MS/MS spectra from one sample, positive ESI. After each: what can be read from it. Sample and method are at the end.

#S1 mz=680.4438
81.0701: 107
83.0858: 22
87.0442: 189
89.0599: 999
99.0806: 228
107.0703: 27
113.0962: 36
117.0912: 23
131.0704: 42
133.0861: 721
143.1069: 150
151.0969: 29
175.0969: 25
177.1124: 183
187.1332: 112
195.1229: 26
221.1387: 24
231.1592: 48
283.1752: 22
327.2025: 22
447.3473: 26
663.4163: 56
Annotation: Likely formula C30H62O15 ([M+NH4]+, ion C30H66NO15+). Likely class: Organooxygen compounds. Elutes at 5.6 min.
Structure candidates for C30H62O15 [M+NH4]+, most likely first: CCC(COCCOCCOCCOCCO)(COCCOCCOCCOCCO)COCCOCCOCCOCCO (in silico) 10%; OCCOCCOCCOCCOCCOCCOCCCCOCCOCCOCCOCCOCCOCCOCCO 4%; not listed 86%
Peak formulas, by exact mass: 81.0701: C6H9+; 87.0442: C4H7O2+; 89.0599: C4H9O2+; 99.0806: C6H11O+; 131.0704: C6H11O3+; 133.0861: C6H13O3+; 143.1069: C8H15O2+; 177.1124: C8H17O4+; 187.1332: C10H19O3+; 231.1592: C12H23O4+; 663.4163: C30H63O15+

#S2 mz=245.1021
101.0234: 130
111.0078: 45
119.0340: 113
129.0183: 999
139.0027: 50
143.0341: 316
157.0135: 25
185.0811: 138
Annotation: Ion formula C11H17O6+; adduct and structure open. Likely class: Carboxylic acids and derivatives. Elutes at 5.7 min.
Peak formulas, by exact mass: 101.0234: C4H5O3+; 111.0078: C5H3O3+; 119.0340: C4H7O4+; 129.0183: C5H5O4+; 143.0341: C6H7O4+; 185.0811: C9H13O4+

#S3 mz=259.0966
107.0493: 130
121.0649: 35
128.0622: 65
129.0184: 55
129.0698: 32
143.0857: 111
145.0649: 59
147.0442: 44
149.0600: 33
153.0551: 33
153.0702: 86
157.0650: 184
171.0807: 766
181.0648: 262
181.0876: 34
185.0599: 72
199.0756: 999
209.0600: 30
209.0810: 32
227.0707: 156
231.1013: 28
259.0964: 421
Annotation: Ion formula C15H15O4+; adduct and structure open. Elutes at 5.7 min.
Peak formulas, by exact mass: 107.0493: C7H7O+; 129.0184: C5H5O4+; 143.0857: C11H11+; 145.0649: C10H9O+; 147.0442: C9H7O2+; 153.0702: C12H9+; 157.0650: C11H9O+; 171.0807: C12H11O+; 181.0648: C13H9O+; 185.0599: C12H9O2+; 199.0756: C13H11O2+; 227.0707: C14H11O3+; 259.0964: C15H15O4+ precursor

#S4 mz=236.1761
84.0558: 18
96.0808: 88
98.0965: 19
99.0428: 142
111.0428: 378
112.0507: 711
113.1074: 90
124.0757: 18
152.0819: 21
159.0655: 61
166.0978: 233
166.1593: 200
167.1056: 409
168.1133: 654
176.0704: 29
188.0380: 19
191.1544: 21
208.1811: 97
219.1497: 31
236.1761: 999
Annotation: Likely formula C13H21N3O ([M+H]+, ion C13H22N3O+). Elutes at 5.7 min.
Peak formulas, by exact mass: 96.0808: C6H10N+; 111.0428: C4H5N3O+•; 112.0507: C4H6N3O+; 113.1074: C6H13N2+; 166.0978: C8H12N3O+; 166.1593: C11H20N+; 167.1056: C8H13N3O+•; 168.1133: C8H14N3O+; 208.1811: C12H22N3+; 219.1497: C13H19N2O+; 236.1761: C13H22N3O+ precursor

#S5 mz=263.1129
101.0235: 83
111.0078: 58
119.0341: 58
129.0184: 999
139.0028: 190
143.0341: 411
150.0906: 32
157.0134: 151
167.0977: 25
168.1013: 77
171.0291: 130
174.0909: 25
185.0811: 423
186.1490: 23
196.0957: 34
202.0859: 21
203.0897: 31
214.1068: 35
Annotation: Likely formula C11H18O7 ([M+H]+, ion C11H19O7+). Likely class: Carboxylic acids and derivatives. Elutes at 5.8 min.
Structure candidates for C11H18O7 [M+H]+, most likely first: CCCCOC(=O)CC(O)(CC(=O)OC)C(=O)O (in silico) 5%; CCCCOC(=O)CC(O)(CC(=O)O)C(=O)OC (in silico) 4%; CCCOC(=O)CC(O)(CC(=O)OC)C(=O)OC 3%; not listed 88%
Peak formulas, by exact mass: 101.0235: C4H5O3+; 111.0078: C5H3O3+; 119.0341: C4H7O4+; 129.0184: C5H5O4+; 143.0341: C6H7O4+; 185.0811: C9H13O4+

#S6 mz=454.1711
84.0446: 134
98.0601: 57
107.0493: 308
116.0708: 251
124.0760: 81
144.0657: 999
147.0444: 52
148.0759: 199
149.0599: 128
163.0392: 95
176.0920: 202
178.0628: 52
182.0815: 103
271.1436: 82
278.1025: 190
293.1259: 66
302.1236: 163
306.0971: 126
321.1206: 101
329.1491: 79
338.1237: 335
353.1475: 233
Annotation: Ion formula C21H28NO10+; adduct and structure open. Likely class: Carboxylic acids and derivatives. Elutes at 5.8 min.
Peak formulas, by exact mass: 84.0446: C4H6NO+; 98.0601: C5H8NO+; 107.0493: C7H7O+; 116.0708: C5H10NO2+; 124.0760: C7H10NO+; 144.0657: C6H10NO3+; 147.0444: C9H7O2+; 148.0759: C9H10NO+; 149.0599: C9H9O2+; 163.0392: C9H7O3+; 176.0920: C7H14NO4+; 182.0815: C9H12NO3+; 278.1025: C14H16NO5+; 302.1236: C13H20NO7+; 306.0971: C15H16NO6+; 321.1206: C16H19NO6+•; 338.1237: C16H20NO7+; 353.1475: C17H23NO7+•

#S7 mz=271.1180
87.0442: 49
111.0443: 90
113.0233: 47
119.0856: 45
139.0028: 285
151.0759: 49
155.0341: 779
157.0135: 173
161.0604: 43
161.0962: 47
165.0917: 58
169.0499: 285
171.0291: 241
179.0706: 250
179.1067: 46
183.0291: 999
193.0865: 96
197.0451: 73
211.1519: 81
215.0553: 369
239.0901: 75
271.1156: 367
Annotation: Ion formula C13H19O6+; adduct and structure open. Elutes at 5.8 min.
Peak formulas, by exact mass: 87.0442: C4H7O2+; 111.0443: C6H7O2+; 113.0233: C5H5O3+; 119.0856: C9H11+; 151.0759: C9H11O2+; 155.0341: C7H7O4+; 157.0135: C6H5O5+; 161.0604: C10H9O2+; 161.0962: C11H13O+; 165.0917: C10H13O2+; 169.0499: C8H9O4+; 171.0291: C7H7O5+; 179.0706: C10H11O3+; 179.1067: C11H15O2+; 183.0291: C8H7O5+; 193.0865: C11H13O3+; 197.0451: C9H9O5+; 215.0553: C9H11O6+; 271.1156: C13H19O6+ precursor

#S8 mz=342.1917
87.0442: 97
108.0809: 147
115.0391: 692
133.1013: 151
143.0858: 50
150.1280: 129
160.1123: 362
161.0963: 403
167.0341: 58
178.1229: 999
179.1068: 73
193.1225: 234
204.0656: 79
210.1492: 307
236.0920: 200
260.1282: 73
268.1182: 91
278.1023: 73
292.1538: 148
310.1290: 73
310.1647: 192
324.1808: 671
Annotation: Ion formula C17H28NO6+; adduct and structure open. Elutes at 5.9 min.
Peak formulas, by exact mass: 87.0442: C4H7O2+; 108.0809: C7H10N+; 115.0391: C5H7O3+; 133.1013: C10H13+; 143.0858: C11H11+; 150.1280: C10H16N+; 160.1123: C11H14N+; 161.0963: C11H13O+; 167.0341: C8H7O4+; 178.1229: C11H16NO+; 179.1068: C11H15O2+; 193.1225: C12H17O2+; 210.1492: C12H20NO2+; 260.1282: C15H18NO3+; 268.1182: C13H18NO5+; 292.1538: C16H22NO4+; 310.1647: C16H24NO5+; 324.1808: C17H26NO5+

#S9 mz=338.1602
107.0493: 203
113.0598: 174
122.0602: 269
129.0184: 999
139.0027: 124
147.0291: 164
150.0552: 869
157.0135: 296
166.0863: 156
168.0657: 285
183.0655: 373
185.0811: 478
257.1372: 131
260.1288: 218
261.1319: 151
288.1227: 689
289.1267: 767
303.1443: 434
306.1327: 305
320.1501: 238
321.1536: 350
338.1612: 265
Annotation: Likely formula C17H23NO6 ([M+H]+, ion C17H24NO6+). Elutes at 5.9 min.
Peak formulas, by exact mass: 107.0493: C7H7O+; 113.0598: C6H9O2+; 122.0602: C7H8NO+; 129.0184: C5H5O4+; 147.0291: C5H7O5+; 150.0552: C8H8NO2+; 157.0135: C6H5O5+; 166.0863: C9H12NO2+; 168.0657: C8H10NO3+; 183.0655: C9H11O4+; 185.0811: C9H13O4+; 260.1288: C15H18NO3+; 288.1227: C16H18NO4+; 306.1327: C16H20NO5+; 320.1501: C17H22NO5+; 338.1612: C17H24NO6+ precursor

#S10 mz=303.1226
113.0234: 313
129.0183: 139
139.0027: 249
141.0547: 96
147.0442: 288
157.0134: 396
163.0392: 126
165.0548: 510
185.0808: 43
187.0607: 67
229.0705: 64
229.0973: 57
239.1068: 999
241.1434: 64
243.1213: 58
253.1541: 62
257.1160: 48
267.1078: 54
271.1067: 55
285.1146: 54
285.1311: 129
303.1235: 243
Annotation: Tentative composition C17H19O5+. Elutes at 6.0 min.
Peak formulas, by exact mass: 113.0234: C5H5O3+; 129.0183: C5H5O4+; 141.0547: C7H9O3+; 147.0442: C9H7O2+; 157.0134: C6H5O5+; 163.0392: C9H7O3+; 165.0548: C9H9O3+; 185.0808: C9H13O4+; 187.0607: C8H11O5+; 239.1068: C16H15O2+; 303.1235: C17H19O5+ precursor

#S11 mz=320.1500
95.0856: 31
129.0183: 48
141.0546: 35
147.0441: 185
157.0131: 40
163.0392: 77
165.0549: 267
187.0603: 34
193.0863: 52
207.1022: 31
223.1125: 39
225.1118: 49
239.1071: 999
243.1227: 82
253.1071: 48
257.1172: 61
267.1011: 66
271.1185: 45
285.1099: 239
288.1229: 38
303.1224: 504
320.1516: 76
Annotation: Ion formula C17H22NO5+; adduct and structure open. Elutes at 6.0 min.
Peak formulas, by exact mass: 129.0183: C5H5O4+; 147.0441: C9H7O2+; 163.0392: C9H7O3+; 165.0549: C9H9O3+; 193.0863: C11H13O3+; 225.1118: C12H17O4+; 239.1071: C16H15O2+; 243.1227: C12H19O5+; 253.1071: C13H17O5+; 257.1172: C16H17O3+; 267.1011: C17H15O3+; 303.1224: C17H19O5+; 320.1516: C17H22NO5+ precursor

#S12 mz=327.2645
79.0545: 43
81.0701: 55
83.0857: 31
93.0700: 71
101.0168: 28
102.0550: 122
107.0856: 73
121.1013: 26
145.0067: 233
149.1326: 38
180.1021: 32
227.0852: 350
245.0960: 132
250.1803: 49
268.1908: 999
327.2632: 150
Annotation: Ion formula C18H35N2O3+; adduct and structure open. Elutes at 6.0 min.
Peak formulas, by exact mass: 79.0545: C6H7+; 81.0701: C6H9+; 93.0700: C7H9+; 102.0550: C4H8NO2+; 107.0856: C8H11+; 250.1803: C15H24NO2+; 268.1908: C15H26NO3+; 327.2632: C18H35N2O3+ precursor

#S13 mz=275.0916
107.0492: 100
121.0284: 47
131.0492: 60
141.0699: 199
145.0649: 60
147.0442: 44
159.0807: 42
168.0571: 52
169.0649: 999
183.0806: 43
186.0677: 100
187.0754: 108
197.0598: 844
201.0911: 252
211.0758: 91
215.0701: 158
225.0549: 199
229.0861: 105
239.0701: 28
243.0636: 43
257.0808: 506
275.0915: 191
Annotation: Ion formula C15H15O5+; adduct and structure open. Elutes at 6.0 min.
Peak formulas, by exact mass: 107.0492: C7H7O+; 121.0284: C7H5O2+; 131.0492: C9H7O+; 141.0699: C11H9+; 145.0649: C10H9O+; 147.0442: C9H7O2+; 159.0807: C11H11O+; 169.0649: C12H9O+; 183.0806: C13H11O+; 186.0677: C12H10O2+•; 187.0754: C12H11O2+; 197.0598: C13H9O2+; 201.0911: C13H13O2+; 211.0758: C14H11O2+; 215.0701: C13H11O3+; 225.0549: C14H9O3+; 229.0861: C14H13O3+; 257.0808: C15H13O4+; 275.0915: C15H15O5+ precursor

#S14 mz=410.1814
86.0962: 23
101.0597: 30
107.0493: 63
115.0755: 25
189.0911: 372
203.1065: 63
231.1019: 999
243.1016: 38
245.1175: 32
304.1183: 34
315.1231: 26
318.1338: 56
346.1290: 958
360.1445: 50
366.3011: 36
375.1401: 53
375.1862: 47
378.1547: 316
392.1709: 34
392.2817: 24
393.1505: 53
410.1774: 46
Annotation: Ion formula C20H28NO8+; adduct and structure open. Elutes at 6.0 min.
Peak formulas, by exact mass: 107.0493: C7H7O+; 189.0911: C12H13O2+; 203.1065: C13H15O2+; 231.1019: C14H15O3+; 318.1338: C17H20NO5+; 346.1290: C18H20NO6+; 360.1445: C19H22NO6+; 378.1547: C19H24NO7+; 410.1774: C20H28NO8+ precursor

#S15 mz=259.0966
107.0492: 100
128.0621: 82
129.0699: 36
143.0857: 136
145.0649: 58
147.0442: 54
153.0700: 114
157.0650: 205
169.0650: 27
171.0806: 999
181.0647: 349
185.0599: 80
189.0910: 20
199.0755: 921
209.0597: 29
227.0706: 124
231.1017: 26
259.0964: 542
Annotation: Ion formula C15H15O4+; adduct and structure open. Elutes at 6.1 min.
Peak formulas, by exact mass: 107.0492: C7H7O+; 143.0857: C11H11+; 145.0649: C10H9O+; 147.0442: C9H7O2+; 153.0700: C12H9+; 157.0650: C11H9O+; 171.0806: C12H11O+; 181.0647: C13H9O+; 185.0599: C12H9O2+; 199.0755: C13H11O2+; 227.0706: C14H11O3+; 259.0964: C15H15O4+ precursor

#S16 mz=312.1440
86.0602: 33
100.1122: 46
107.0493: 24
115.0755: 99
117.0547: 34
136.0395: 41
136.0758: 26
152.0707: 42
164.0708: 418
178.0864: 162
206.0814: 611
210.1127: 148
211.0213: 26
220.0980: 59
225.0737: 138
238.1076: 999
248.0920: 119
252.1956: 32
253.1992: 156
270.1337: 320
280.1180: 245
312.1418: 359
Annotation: Likely formula C15H21NO6 ([M+H]+, ion C15H22NO6+). Elutes at 6.1 min.
Peak formulas, by exact mass: 100.1122: C6H14N+; 115.0755: C6H11O2+; 136.0395: C7H6NO2+; 152.0707: C8H10NO2+; 164.0708: C9H10NO2+; 178.0864: C10H12NO2+; 206.0814: C11H12NO3+; 210.1127: C11H16NO3+; 220.0980: C12H14NO3+; 238.1076: C12H16NO4+; 248.0920: C13H14NO4+; 270.1337: C13H20NO5+; 280.1180: C14H18NO5+; 312.1418: C15H22NO6+ precursor

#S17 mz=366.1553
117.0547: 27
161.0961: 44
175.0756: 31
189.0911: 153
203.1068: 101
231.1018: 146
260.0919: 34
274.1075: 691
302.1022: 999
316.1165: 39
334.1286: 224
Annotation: Ion formula C18H24NO7+; adduct and structure open. Elutes at 6.1 min.
Peak formulas, by exact mass: 161.0961: C11H13O+; 189.0911: C12H13O2+; 203.1068: C13H15O2+; 231.1018: C14H15O3+; 274.1075: C15H16NO4+; 302.1022: C16H16NO5+; 334.1286: C17H20NO6+

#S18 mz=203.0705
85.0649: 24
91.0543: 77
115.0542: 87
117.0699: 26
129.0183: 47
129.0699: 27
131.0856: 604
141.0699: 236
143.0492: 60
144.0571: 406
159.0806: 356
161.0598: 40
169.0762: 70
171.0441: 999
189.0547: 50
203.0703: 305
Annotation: Ion formula C12H11O3+; adduct and structure open. Elutes at 6.1 min.
Peak formulas, by exact mass: 91.0543: C7H7+; 115.0542: C9H7+; 131.0856: C10H11+; 141.0699: C11H9+; 143.0492: C10H7O+; 144.0571: C10H8O+•; 159.0806: C11H11O+; 171.0441: C11H7O2+; 189.0547: C11H9O3+; 203.0703: C12H11O3+ precursor

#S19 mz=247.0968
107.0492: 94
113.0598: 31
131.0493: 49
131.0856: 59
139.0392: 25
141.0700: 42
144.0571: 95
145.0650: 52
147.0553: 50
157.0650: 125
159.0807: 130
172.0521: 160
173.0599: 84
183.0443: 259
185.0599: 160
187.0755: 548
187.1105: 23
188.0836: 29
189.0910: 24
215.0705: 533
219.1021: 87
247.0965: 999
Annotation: Ion formula C14H15O4+; adduct and structure open. Elutes at 6.1 min.
Peak formulas, by exact mass: 107.0492: C7H7O+; 113.0598: C6H9O2+; 131.0493: C9H7O+; 131.0856: C10H11+; 139.0392: C7H7O3+; 141.0700: C11H9+; 144.0571: C10H8O+•; 145.0650: C10H9O+; 157.0650: C11H9O+; 159.0807: C11H11O+; 172.0521: C11H8O2+•; 173.0599: C11H9O2+; 183.0443: C12H7O2+; 185.0599: C12H9O2+; 187.0755: C12H11O2+; 189.0910: C12H13O2+; 215.0705: C13H11O3+; 219.1021: C13H15O3+; 247.0965: C14H15O4+ precursor

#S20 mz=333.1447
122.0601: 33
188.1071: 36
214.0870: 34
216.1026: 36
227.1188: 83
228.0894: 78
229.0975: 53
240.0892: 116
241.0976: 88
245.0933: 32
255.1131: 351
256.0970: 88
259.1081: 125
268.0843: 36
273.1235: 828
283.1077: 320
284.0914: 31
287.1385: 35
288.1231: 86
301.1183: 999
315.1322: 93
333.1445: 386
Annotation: Likely formula C17H20N2O5 ([M+H]+, ion C17H21N2O5+). Elutes at 6.1 min.
Peak formulas, by exact mass: 227.1188: C14H15N2O+; 229.0975: C13H13N2O2+; 240.0892: C14H12N2O2+•; 241.0976: C14H13N2O2+; 255.1131: C15H15N2O2+; 256.0970: C15H14NO3+; 259.1081: C14H15N2O3+; 273.1235: C15H17N2O3+; 283.1077: C16H15N2O3+; 288.1231: C16H18NO4+; 301.1183: C16H17N2O4+; 333.1445: C17H21N2O5+ precursor

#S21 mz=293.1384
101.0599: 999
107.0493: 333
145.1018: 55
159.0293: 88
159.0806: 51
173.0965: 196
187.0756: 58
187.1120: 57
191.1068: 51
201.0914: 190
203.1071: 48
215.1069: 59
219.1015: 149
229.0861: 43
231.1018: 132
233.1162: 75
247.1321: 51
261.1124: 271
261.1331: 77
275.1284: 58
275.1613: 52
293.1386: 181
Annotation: Ion formula C16H21O5+; adduct and structure open. Elutes at 6.1 min.
Peak formulas, by exact mass: 101.0599: C5H9O2+; 107.0493: C7H7O+; 145.1018: C11H13+; 159.0293: C6H7O5+; 159.0806: C11H11O+; 173.0965: C12H13O+; 187.0756: C12H11O2+; 187.1120: C13H15O+; 191.1068: C12H15O2+; 201.0914: C13H13O2+; 203.1071: C13H15O2+; 215.1069: C14H15O2+; 219.1015: C13H15O3+; 229.0861: C14H13O3+; 231.1018: C14H15O3+; 261.1124: C15H17O4+; 275.1284: C16H19O4+; 293.1386: C16H21O5+ precursor

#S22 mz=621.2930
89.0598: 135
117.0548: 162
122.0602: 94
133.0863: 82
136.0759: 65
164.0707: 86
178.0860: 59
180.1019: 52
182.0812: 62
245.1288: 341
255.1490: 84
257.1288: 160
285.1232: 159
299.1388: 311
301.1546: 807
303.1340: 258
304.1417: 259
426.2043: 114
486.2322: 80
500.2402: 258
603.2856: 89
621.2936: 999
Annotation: Likely formula C33H40N4O8 ([M+H]+, ion C33H41N4O8+). Likely class: Tetrapyrroles and derivatives. Elutes at 6.2 min.
Peak formulas, by exact mass: 117.0548: C5H9O3+; 122.0602: C7H8NO+; 136.0759: C8H10NO+; 164.0707: C9H10NO2+; 178.0860: C10H12NO2+; 180.1019: C10H14NO2+; 182.0812: C9H12NO3+; 245.1288: C14H17N2O2+; 255.1490: C16H19N2O+; 257.1288: C15H17N2O2+; 285.1232: C16H17N2O3+; 299.1388: C17H19N2O3+; 301.1546: C17H21N2O3+; 303.1340: C16H19N2O4+; 304.1417: C16H20N2O4+•; 500.2402: C26H34N3O7+; 621.2936: C33H41N4O8+ precursor

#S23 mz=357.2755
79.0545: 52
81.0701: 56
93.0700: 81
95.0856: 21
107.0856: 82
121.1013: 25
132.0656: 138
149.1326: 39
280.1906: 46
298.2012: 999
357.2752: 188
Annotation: Best formula C19H36N2O4 as [M+H]+; not identified further. Elutes at 6.2 min.
Peak formulas, by exact mass: 79.0545: C6H7+; 81.0701: C6H9+; 93.0700: C7H9+; 107.0856: C8H11+; 132.0656: C5H10NO3+; 280.1906: C16H26NO3+; 298.2012: C16H28NO4+; 357.2752: C19H37N2O4+ precursor

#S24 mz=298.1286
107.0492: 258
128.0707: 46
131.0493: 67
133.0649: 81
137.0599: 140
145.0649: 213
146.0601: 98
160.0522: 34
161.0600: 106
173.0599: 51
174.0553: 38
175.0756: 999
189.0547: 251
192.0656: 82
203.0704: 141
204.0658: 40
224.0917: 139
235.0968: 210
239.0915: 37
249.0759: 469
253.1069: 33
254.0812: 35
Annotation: Ion formula C14H20NO6+; adduct and structure open. Elutes at 6.2 min.
Peak formulas, by exact mass: 107.0492: C7H7O+; 131.0493: C9H7O+; 133.0649: C9H9O+; 137.0599: C8H9O2+; 145.0649: C10H9O+; 161.0600: C10H9O2+; 173.0599: C11H9O2+; 175.0756: C11H11O2+; 189.0547: C11H9O3+; 192.0656: C10H10NO3+; 203.0704: C12H11O3+; 224.0917: C11H14NO4+; 235.0968: C13H15O4+; 249.0759: C13H13O5+

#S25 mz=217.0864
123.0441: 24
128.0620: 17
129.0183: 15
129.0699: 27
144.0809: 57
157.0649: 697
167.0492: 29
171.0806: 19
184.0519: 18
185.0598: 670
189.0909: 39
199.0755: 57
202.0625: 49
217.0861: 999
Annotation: Ion formula C13H13O3+; adduct and structure open. Elutes at 6.2 min.
Peak formulas, by exact mass: 157.0649: C11H9O+; 167.0492: C12H7O+; 185.0598: C12H9O2+; 189.0909: C12H13O2+; 199.0755: C13H11O2+; 217.0861: C13H13O3+ precursor

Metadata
Source given for the study: environmental samples
Mass spectrometer: Q Exactive
Material: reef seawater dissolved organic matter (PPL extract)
Extract: solid-phase extraction (PPL)
Setting: coral reef, Moorea
Title: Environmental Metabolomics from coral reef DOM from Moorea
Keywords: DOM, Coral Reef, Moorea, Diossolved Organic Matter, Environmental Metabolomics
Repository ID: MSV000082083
